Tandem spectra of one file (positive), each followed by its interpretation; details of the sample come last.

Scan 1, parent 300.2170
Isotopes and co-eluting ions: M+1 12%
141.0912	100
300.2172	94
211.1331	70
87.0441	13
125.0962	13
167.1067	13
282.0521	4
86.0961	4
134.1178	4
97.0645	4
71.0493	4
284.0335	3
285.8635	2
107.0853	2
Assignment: The ion is C16H30NO4+. It comes off at 7.0 min. Collision energy 32.

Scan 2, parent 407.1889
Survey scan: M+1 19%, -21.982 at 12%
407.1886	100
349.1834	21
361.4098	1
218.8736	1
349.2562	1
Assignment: The ion is C16H32NaO10+. It comes off at 6.9 min. Collision energy 32.

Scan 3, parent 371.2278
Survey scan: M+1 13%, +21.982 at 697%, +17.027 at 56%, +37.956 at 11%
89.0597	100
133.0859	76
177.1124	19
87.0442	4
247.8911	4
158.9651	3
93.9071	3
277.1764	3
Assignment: Assigned ions: 177.1124 C8H17O4+, 133.0859 C6H13O3+, 89.0597 C4H9O2+, 87.0442 C4H7O2+. Octaethylene glycol, OCCOCCOCCOCCOCCOCCOCCOCCO; C16H34O9, [M+H]+. No standard was run. Class: Organooxygen compounds. It comes off at 7.0 min. Collision energy 32.
Ranked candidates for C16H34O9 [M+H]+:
- 0.92 Octaethylene glycol, OCCOCCOCCOCCOCCOCCOCCOCCO
- 0.08 other

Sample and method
Organism: Homo sapiens
Mass spectrometer: Thermo Q Exactive HF-X Orbitrap
Study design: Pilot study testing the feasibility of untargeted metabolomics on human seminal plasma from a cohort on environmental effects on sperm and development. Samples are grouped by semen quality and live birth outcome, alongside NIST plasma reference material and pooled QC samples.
Run type: standard
Material: NIST SRM 1950 blood plasma
Run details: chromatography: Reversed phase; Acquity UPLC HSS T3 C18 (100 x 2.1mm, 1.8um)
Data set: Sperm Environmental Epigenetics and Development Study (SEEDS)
